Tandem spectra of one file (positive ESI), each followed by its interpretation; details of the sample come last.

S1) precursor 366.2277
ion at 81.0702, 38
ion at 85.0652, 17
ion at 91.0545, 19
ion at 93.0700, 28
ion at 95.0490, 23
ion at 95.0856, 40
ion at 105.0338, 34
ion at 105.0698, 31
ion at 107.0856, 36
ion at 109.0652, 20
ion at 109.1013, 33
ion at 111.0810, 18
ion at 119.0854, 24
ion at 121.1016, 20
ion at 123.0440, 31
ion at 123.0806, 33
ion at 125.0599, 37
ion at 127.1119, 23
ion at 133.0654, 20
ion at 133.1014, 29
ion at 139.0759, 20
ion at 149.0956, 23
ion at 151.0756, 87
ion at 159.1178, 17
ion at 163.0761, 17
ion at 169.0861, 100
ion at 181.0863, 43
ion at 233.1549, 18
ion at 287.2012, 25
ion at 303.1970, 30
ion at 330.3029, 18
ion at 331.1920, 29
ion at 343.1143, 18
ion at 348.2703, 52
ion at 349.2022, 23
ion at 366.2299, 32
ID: C20H32NO5+; most likely C20H28O5 as [M+NH4]+. No structure assigned. Confidence 0.98. RT 9.6 min.
Peaks: 81.0702 = C6H9+; 85.0652 = C5H9O+; 91.0545 = C7H7+; 93.0700 = C7H9+; 95.0490 = C6H7O+; 95.0856 = C7H11+; 105.0338 = C7H5O+; 105.0698 = C8H9+; 107.0856 = C8H11+; 109.0652 = C7H9O+; 109.1013 = C8H13+; 111.0810 = C7H11O+; 119.0854 = C9H11+; 121.1016 = C9H13+; 123.0440 = C7H7O2+; 123.0806 = C8H11O+; 125.0599 = C7H9O2+; 127.1119 = C8H15O+; 133.0654 = C9H9O+; 133.1014 = C10H13+; 139.0759 = C8H11O2+; 149.0956 = C10H13O+; 151.0756 = C9H11O2+; 159.1178 = C12H15+; 163.0761 = C10H11O2+; 169.0861 = C9H13O3+; 181.0863 = C10H13O3+; 287.2012 = C19H27O2+ loss of CH5NO3; 349.2022 = C20H29O5+ loss of NH3; 366.2299 = C20H32NO5+ (precursor)

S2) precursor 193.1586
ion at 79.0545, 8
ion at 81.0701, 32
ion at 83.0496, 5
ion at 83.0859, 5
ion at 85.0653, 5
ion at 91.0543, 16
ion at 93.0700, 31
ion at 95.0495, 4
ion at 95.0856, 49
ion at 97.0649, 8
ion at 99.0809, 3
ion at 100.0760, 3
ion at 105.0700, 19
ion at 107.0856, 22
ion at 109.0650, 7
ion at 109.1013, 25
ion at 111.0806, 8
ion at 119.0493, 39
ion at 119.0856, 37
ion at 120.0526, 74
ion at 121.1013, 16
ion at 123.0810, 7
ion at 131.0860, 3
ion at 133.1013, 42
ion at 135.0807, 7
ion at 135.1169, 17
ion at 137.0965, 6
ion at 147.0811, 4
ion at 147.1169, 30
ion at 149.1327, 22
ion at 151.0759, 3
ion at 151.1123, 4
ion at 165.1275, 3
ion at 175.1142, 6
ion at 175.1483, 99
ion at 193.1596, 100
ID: Composition C13H21O+; not identified further. Possibly formed in the source. Confidence 1.00. RT 9.4 min.
Peaks: 79.0545 = C6H7+; 81.0701 = C6H9+; 83.0496 = C5H7O+; 83.0859 = C6H11+; 85.0653 = C5H9O+; 91.0543 = C7H7+; 93.0700 = C7H9+; 95.0856 = C7H11+ loss of C6H10O; 97.0649 = C6H9O+ loss of C7H12; 105.0700 = C8H9+ loss of C5H12O; 107.0856 = C8H11+ loss of C5H10O; 109.0650 = C7H9O+ loss of C6H12; 109.1013 = C8H13+ loss of C5H8O; 111.0806 = C7H11O+ loss of C6H10; 119.0856 = C9H11+ loss of C4H10O; 121.1013 = C9H13+ loss of C4H8O; 123.0810 = C8H11O+ loss of C5H10; 133.1013 = C10H13+ loss of C3H8O; 135.0807 = C9H11O+ loss of C4H10; 135.1169 = C10H15+ loss of C3H6O; 137.0965 = C9H13O+ loss of C4H8; 147.1169 = C11H15+ loss of C2H6O; 149.1327 = C11H17+ loss of C2H4O; 175.1483 = C13H19+ loss of H2O; 193.1596 = C13H21O+ (precursor)

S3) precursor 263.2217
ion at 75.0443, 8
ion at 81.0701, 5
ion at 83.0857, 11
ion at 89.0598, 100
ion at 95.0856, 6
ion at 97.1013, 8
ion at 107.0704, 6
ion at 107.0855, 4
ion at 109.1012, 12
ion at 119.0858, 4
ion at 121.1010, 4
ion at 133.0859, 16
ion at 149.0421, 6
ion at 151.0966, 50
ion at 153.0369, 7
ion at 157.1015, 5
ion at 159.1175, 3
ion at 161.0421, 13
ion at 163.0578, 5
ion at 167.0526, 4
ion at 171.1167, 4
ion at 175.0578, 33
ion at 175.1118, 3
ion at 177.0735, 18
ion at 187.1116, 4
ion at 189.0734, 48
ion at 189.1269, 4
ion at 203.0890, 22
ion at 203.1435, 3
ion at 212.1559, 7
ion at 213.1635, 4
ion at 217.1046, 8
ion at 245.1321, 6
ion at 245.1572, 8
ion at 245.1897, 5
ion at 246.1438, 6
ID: C14H31O4+; most likely C14H30O4 as [M+H]+. No structure assigned. Likely class: Organooxygen compounds. Confidence 0.97. RT 9.6 min.
Candidates for C14H30O4 [M+H]+, with the chance of each: 2-[2-(2-octoxyethoxy)ethoxy]ethanol, CCCCCCCCOCCOCCOCCO: 14%; something else: 86%
Peaks: 75.0443 = C3H7O2+; 81.0701 = C6H9+; 83.0857 = C6H11+; 95.0856 = C7H11+; 97.1013 = C7H13+; 107.0704 = C4H11O3+; 107.0855 = C8H11+; 109.1012 = C8H13+; 119.0858 = C9H11+; 151.0966 = C6H15O4+

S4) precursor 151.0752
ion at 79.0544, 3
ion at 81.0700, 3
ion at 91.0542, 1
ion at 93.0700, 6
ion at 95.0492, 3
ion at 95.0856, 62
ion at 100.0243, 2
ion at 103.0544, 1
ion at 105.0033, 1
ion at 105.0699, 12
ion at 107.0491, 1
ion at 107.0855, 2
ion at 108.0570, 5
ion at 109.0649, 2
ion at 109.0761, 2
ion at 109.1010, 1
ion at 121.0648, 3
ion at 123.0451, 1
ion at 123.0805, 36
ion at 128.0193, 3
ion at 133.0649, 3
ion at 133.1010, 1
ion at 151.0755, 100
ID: Composition C9H11O2+; not identified further. Confidence 1.00. RT 9.4 min.
Peaks: 79.0544 = C6H7+ loss of C3H4O2; 81.0700 = C6H9+ loss of C3H2O2; 93.0700 = C7H9+ loss of C2H2O2; 95.0492 = C6H7O+ loss of C3H4O; 95.0856 = C7H11+ loss of C2O2; 105.0699 = C8H9+ loss of CH2O2; 121.0648 = C8H9O+ loss of CH2O; 123.0805 = C8H11O+ loss of CO; 133.0649 = C9H9O+ loss of H2O; 151.0755 = C9H11O2+ (precursor)

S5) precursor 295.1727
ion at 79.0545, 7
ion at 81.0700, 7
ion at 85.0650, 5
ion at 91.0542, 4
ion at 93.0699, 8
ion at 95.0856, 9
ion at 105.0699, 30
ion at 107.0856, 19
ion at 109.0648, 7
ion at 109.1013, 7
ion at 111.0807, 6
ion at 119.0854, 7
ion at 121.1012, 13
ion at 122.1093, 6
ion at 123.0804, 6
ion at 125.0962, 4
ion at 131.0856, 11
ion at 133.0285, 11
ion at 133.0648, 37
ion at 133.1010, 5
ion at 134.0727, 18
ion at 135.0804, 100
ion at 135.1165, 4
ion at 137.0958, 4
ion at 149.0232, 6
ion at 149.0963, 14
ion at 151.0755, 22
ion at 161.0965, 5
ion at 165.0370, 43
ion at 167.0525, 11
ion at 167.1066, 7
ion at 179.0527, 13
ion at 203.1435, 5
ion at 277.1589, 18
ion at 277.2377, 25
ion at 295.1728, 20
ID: Composition C17H27O2S+; not identified further. Confidence 0.91. RT 9.5 min.
Peaks: 79.0545 = C6H7+; 81.0700 = C6H9+; 85.0650 = C5H9O+; 91.0542 = C7H7+; 93.0699 = C7H9+; 95.0856 = C7H11+; 105.0699 = C8H9+; 107.0856 = C8H11+; 109.0648 = C7H9O+; 109.1013 = C8H13+; 111.0807 = C7H11O+; 119.0854 = C9H11+; 121.1012 = C9H13+; 123.0804 = C8H11O+; 125.0962 = C8H13O+; 131.0856 = C10H11+; 133.0285 = C8H5O2+; 133.0648 = C9H9O+; 133.1010 = C10H13+; 134.0727 = C9H10O+•; 135.0804 = C9H11O+; 135.1165 = C10H15+; 137.0958 = C9H13O+; 149.0963 = C10H13O+; 151.0755 = C9H11O2+; 161.0965 = C11H13O+; 165.0370 = C9H9OS+; 167.0525 = C9H11OS+; 167.1066 = C10H15O2+; 179.0527 = C10H11OS+; 203.1435 = C14H19O+ loss of C3H8OS; 295.1728 = C17H27O2S+ (precursor)

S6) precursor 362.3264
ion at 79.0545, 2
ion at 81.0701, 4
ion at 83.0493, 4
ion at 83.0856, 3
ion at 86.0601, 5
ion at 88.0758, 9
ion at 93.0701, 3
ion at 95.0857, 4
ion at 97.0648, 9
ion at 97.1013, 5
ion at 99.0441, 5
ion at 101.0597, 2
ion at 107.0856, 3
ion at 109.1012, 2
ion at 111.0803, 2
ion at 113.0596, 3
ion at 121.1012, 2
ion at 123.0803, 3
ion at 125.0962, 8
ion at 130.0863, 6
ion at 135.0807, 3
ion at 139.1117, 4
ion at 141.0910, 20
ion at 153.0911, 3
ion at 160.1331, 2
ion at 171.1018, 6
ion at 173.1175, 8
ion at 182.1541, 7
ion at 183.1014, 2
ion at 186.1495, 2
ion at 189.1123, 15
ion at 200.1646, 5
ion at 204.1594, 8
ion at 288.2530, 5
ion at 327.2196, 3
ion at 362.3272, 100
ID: Tentative composition C20H44NO4+. Confidence 0.83. RT 9.5 min.
Peaks: 79.0545 = C6H7+; 81.0701 = C6H9+; 83.0493 = C5H7O+; 83.0856 = C6H11+; 86.0601 = C4H8NO+; 88.0758 = C4H10NO+; 93.0701 = C7H9+; 95.0857 = C7H11+; 97.0648 = C6H9O+; 97.1013 = C7H13+; 99.0441 = C5H7O2+; 101.0597 = C5H9O2+; 107.0856 = C8H11+; 109.1012 = C8H13+; 111.0803 = C7H11O+; 113.0596 = C6H9O2+; 121.1012 = C9H13+; 123.0803 = C8H11O+; 125.0962 = C8H13O+; 130.0863 = C6H12NO2+; 135.0807 = C9H11O+; 139.1117 = C9H15O+; 141.0910 = C8H13O2+; 153.0911 = C9H13O2+; 160.1331 = C8H18NO2+; 171.1018 = C9H15O3+; 173.1175 = C9H17O3+; 182.1541 = C11H20NO+; 186.1495 = C10H20NO2+; 189.1123 = C9H17O4+; 204.1594 = C10H22NO3+; 288.2530 = C16H34NO3+ loss of C4H10O; 362.3272 = C20H44NO4+ (precursor)

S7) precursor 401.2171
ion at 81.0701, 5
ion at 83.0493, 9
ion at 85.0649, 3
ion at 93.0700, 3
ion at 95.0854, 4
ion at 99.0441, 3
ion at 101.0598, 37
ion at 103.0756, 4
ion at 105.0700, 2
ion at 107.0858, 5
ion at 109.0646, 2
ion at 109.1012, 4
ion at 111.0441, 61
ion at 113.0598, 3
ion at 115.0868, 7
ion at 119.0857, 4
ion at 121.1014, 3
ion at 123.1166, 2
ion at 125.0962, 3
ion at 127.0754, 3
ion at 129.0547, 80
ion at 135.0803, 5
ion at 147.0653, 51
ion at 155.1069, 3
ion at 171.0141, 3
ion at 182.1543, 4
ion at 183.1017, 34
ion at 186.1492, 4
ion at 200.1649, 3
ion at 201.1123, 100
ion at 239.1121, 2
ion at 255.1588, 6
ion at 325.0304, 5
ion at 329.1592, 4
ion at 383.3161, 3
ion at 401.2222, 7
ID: Composition C20H33O8+; not identified further. Likely class: Carboxylic acids and derivatives. Confidence 1.00. RT 9.6 min.
Peaks: 81.0701 = C6H9+; 83.0493 = C5H7O+; 101.0598 = C5H9O2+; 107.0858 = C8H11+; 111.0441 = C6H7O2+; 129.0547 = C6H9O3+; 135.0803 = C9H11O+; 147.0653 = C6H11O4+; 183.1017 = C10H15O3+; 201.1123 = C10H17O4+; 255.1588 = C14H23O4+

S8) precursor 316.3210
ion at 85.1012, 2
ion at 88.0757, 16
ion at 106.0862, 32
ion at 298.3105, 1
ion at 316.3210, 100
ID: Composition C19H42NO2+; not identified further. Confidence 1.00. RT 9.6 min.
Peaks: 85.1012 = C6H13+; 298.3105 = C19H40NO+ loss of H2O; 316.3210 = C19H42NO2+ (precursor)

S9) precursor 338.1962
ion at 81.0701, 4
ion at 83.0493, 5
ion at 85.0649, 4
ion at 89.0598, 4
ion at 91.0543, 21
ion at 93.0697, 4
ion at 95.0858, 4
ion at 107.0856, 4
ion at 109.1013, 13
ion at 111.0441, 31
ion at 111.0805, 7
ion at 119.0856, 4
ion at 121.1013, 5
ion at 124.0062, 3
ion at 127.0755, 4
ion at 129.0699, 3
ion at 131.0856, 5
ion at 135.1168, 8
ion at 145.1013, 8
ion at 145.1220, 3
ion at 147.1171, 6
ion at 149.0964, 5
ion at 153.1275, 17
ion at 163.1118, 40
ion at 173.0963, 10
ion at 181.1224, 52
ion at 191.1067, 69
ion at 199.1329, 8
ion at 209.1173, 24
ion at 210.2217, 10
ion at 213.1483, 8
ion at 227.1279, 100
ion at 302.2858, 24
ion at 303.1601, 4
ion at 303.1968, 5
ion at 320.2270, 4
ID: C18H28NO5+; most likely C18H24O5 as [M+NH4]+. No structure assigned. Confidence 0.99. RT 9.6 min.
Peaks: 81.0701 = C6H9+; 83.0493 = C5H7O+; 91.0543 = C7H7+; 93.0697 = C7H9+; 95.0858 = C7H11+; 109.1013 = C8H13+; 111.0441 = C6H7O2+; 111.0805 = C7H11O+; 119.0856 = C9H11+; 121.1013 = C9H13+; 131.0856 = C10H11+; 135.1168 = C10H15+; 145.1013 = C11H13+; 147.1171 = C11H15+; 149.0964 = C10H13O+; 153.1275 = C10H17O+; 163.1118 = C11H15O+; 173.0963 = C12H13O+; 181.1224 = C11H17O2+; 191.1067 = C12H15O2+; 199.1329 = C11H19O3+; 209.1173 = C12H17O3+; 213.1483 = C12H21O3+; 227.1279 = C12H19O4+; 303.1601 = C18H23O4+ loss of H2O + NH3

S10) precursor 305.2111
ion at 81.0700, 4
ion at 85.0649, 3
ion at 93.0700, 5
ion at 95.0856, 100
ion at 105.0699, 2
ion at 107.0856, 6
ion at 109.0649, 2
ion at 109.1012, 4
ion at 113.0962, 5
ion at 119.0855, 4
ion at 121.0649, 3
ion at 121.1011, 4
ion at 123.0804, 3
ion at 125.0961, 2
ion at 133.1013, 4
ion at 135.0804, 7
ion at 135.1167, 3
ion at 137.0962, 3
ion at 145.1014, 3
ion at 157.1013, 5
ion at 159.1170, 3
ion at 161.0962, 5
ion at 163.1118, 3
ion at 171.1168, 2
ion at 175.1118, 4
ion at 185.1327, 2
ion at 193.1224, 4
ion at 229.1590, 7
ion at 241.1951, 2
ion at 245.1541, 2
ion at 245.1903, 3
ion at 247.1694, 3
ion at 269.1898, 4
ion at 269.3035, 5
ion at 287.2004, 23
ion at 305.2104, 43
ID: Composition C19H29O3+; not identified further. Confidence 1.00. RT 9.5 min.
Peaks: 93.0700 = C7H9+; 95.0856 = C7H11+; 107.0856 = C8H11+; 113.0962 = C7H13O+; 119.0855 = C9H11+; 133.1013 = C10H13+; 135.0804 = C9H11O+; 157.1013 = C12H13+; 161.0962 = C11H13O+; 175.1118 = C12H15O+; 229.1590 = C16H21O+ loss of C3H8O2; 287.2004 = C19H27O2+ loss of H2O; 305.2104 = C19H29O3+ (precursor)

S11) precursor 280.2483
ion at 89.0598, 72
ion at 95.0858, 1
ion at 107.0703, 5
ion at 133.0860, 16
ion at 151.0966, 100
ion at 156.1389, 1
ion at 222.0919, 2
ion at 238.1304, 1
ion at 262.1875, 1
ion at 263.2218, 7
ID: C14H34NO4+; most likely C14H30O4 as [M+NH4]+. No structure assigned. Likely class: Organooxygen compounds. Confidence 0.99. RT 9.6 min.
Candidates for C14H30O4 [M+NH4]+, with the chance of each: 2-[2-(2-octoxyethoxy)ethoxy]ethanol, CCCCCCCCOCCOCCOCCO: 43%; something else: 57%
Peaks: 107.0703 = C4H11O3+; 151.0966 = C6H15O4+; 263.2218 = C14H31O4+ loss of NH3

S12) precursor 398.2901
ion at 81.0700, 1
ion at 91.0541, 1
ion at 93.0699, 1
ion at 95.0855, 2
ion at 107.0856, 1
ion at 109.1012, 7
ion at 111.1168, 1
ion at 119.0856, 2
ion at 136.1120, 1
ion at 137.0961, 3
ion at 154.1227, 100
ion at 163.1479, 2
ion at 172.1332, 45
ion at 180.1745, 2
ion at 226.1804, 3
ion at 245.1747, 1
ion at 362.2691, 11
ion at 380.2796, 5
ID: C22H40NO5+; most likely C22H39NO5 as [M+H]+. No structure assigned. Likely class: Fatty Acyls. Confidence 0.99. RT 9.4 min.
Candidates for C22H39NO5 [M+H]+, with the chance of each: O=C(O)CCCCCCCCCCCC(=O)NCC1(CC(=O)O)CCCCC1 (in silico): 10%; something else: 90%
Peaks: 109.1012 = C8H13+; 154.1227 = C9H16NO+; 172.1332 = C9H18NO2+; 362.2691 = C22H36NO3+ loss of 2 H2O; 380.2796 = C22H38NO4+ loss of H2O

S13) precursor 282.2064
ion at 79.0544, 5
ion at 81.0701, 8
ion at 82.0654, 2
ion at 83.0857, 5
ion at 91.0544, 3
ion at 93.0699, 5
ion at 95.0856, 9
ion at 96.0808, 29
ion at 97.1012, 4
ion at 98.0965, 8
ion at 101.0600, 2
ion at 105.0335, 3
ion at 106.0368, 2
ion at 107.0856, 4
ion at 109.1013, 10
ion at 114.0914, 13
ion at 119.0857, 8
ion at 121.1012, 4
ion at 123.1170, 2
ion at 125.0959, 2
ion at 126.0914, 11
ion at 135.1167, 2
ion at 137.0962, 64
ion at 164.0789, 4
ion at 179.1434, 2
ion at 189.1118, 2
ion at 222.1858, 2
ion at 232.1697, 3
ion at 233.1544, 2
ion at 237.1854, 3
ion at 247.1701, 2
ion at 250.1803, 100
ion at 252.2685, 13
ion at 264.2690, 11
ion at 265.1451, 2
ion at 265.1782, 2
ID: Composition C16H28NO3+; not identified further. Confidence 0.99. RT 9.6 min.
Peaks: 79.0544 = C6H7+; 81.0701 = C6H9+; 83.0857 = C6H11+; 93.0699 = C7H9+; 95.0856 = C7H11+; 96.0808 = C6H10N+; 97.1012 = C7H13+; 98.0965 = C6H12N+; 109.1013 = C8H13+; 114.0914 = C6H12NO+; 119.0857 = C9H11+; 126.0914 = C7H12NO+; 137.0962 = C9H13O+; 250.1803 = C15H24NO2+ loss of CH4O

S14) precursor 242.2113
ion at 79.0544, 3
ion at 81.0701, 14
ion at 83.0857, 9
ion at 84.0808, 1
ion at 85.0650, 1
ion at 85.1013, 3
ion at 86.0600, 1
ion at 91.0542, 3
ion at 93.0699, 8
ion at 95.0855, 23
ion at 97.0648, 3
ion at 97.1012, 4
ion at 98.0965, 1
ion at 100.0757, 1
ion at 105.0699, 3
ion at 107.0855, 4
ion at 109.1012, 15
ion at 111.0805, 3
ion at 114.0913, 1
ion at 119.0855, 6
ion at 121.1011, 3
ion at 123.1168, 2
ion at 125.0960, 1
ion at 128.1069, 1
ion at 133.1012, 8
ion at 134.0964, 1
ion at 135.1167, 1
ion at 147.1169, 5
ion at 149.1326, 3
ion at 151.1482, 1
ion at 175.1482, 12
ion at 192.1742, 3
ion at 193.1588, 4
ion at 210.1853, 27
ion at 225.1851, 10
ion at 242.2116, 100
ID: Composition C14H28NO2+; not identified further. Confidence 1.00. RT 9.4 min.
Peaks: 79.0544 = C6H7+; 81.0701 = C6H9+; 83.0857 = C6H11+; 85.0650 = C5H9O+; 85.1013 = C6H13+; 91.0542 = C7H7+; 93.0699 = C7H9+; 95.0855 = C7H11+; 97.0648 = C6H9O+; 97.1012 = C7H13+; 100.0757 = C5H10NO+; 105.0699 = C8H9+; 107.0855 = C8H11+; 109.1012 = C8H13+; 111.0805 = C7H11O+; 114.0913 = C6H12NO+; 119.0855 = C9H11+; 121.1011 = C9H13+; 123.1168 = C9H15+; 125.0960 = C8H13O+; 133.1012 = C10H13+; 147.1169 = C11H15+ loss of C3H13NO2; 149.1326 = C11H17+ loss of C3H11NO2; 151.1482 = C11H19+ loss of C3H9NO2; 175.1482 = C13H19+ loss of CH9NO2; 192.1742 = C13H22N+ loss of CH6O2; 193.1588 = C13H21O+ loss of CH7NO; 210.1853 = C13H24NO+ loss of CH4O; 225.1851 = C14H25O2+ loss of NH3; 242.2116 = C14H28NO2+ (precursor)

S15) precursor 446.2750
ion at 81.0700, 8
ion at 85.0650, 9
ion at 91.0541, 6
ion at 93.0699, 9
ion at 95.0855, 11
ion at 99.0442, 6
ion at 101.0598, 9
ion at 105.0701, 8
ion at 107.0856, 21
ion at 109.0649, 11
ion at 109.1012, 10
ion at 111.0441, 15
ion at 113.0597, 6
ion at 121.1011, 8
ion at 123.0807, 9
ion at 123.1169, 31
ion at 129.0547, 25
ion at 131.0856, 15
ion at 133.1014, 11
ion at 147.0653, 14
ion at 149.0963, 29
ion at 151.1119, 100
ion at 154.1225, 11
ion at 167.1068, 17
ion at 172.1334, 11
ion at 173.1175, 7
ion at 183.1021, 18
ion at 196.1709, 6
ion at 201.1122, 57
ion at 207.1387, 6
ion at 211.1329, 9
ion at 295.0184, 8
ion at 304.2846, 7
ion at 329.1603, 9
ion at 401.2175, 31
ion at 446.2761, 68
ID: C22H40NO8+; most likely C22H36O8 as [M+NH4]+. No structure assigned. Confidence 0.95. RT 9.6 min.
Peaks: 81.0700 = C6H9+; 85.0650 = C5H9O+; 91.0541 = C7H7+; 93.0699 = C7H9+; 95.0855 = C7H11+; 99.0442 = C5H7O2+; 101.0598 = C5H9O2+; 105.0701 = C8H9+; 107.0856 = C8H11+; 109.0649 = C7H9O+; 109.1012 = C8H13+; 111.0441 = C6H7O2+; 113.0597 = C6H9O2+; 121.1011 = C9H13+; 123.0807 = C8H11O+; 123.1169 = C9H15+; 129.0547 = C6H9O3+; 131.0856 = C10H11+; 133.1014 = C10H13+; 147.0653 = C6H11O4+; 149.0963 = C10H13O+; 151.1119 = C10H15O+; 154.1225 = C9H16NO+; 167.1068 = C10H15O2+; 172.1334 = C9H18NO2+; 173.1175 = C9H17O3+; 183.1021 = C10H15O3+; 201.1122 = C10H17O4+; 207.1387 = C13H19O2+; 211.1329 = C12H19O3+; 329.1603 = C16H25O7+; 401.2175 = C20H33O8+ loss of C2H7N; 446.2761 = C22H40NO8+ (precursor)

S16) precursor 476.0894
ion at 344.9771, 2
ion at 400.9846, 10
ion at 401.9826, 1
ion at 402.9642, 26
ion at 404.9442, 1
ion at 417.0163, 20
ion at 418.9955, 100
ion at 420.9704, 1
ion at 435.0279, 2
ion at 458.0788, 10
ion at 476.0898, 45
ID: Not annotated. RT 9.4 min.

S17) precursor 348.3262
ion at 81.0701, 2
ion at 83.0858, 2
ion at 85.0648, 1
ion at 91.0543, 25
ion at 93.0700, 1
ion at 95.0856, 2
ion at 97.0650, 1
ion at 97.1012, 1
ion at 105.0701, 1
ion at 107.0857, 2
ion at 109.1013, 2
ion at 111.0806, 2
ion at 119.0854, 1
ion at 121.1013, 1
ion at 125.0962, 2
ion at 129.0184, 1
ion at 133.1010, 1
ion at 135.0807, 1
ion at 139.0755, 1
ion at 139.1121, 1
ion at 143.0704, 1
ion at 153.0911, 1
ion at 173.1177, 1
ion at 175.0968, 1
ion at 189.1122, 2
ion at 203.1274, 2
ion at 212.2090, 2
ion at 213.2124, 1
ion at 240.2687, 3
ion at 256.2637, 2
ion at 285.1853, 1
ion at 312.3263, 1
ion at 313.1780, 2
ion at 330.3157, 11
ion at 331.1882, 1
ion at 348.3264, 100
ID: Composition C23H42NO+; not identified further. Confidence 0.99. RT 9.7 min.
Peaks: 81.0701 = C6H9+; 83.0858 = C6H11+; 85.0648 = C5H9O+; 91.0543 = C7H7+; 95.0856 = C7H11+; 97.0650 = C6H9O+; 97.1012 = C7H13+; 107.0857 = C8H11+; 109.1013 = C8H13+; 111.0806 = C7H11O+; 125.0962 = C8H13O+; 133.1010 = C10H13+; 135.0807 = C9H11O+; 240.2687 = C16H34N+; 256.2637 = C16H34NO+ loss of C7H8; 330.3157 = C23H40N+ loss of H2O; 348.3264 = C23H42NO+ (precursor)

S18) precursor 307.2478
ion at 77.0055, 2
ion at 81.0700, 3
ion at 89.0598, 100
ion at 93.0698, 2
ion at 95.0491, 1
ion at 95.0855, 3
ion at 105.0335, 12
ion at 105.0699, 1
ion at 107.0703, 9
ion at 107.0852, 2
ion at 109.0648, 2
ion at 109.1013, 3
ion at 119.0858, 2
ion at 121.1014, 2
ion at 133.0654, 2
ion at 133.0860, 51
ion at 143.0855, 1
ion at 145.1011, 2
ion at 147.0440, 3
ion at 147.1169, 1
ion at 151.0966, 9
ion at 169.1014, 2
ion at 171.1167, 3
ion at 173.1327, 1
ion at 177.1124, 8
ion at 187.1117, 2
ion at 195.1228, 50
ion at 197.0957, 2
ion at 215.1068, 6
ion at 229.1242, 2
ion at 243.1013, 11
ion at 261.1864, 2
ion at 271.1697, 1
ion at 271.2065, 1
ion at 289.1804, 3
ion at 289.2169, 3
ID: C16H35O5+; most likely C16H34O5 as [M+H]+. No structure assigned. Likely class: Organooxygen compounds. Confidence 0.99. RT 9.6 min.
Candidates for C16H34O5 [M+H]+, with the chance of each: CCCCCCCCOCCOCCOCCOCCO: 28%; something else: 72%
Peaks: 89.0598 = C4H9O2+; 107.0703 = C4H11O3+; 133.0860 = C6H13O3+; 151.0966 = C6H15O4+; 177.1124 = C8H17O4+; 195.1228 = C8H19O5+

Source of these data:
Source given for the study: environmental samples
Mass spectrometer: Q Exactive
Study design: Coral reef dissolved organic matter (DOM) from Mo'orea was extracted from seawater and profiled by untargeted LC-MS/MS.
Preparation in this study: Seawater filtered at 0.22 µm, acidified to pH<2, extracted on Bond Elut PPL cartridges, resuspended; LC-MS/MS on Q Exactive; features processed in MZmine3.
Method: Q Exactive LC-MS/MS, PPL extract
Material: seawater DOM (PPL extract)
Setting: coral reef, Mo'orea
Study: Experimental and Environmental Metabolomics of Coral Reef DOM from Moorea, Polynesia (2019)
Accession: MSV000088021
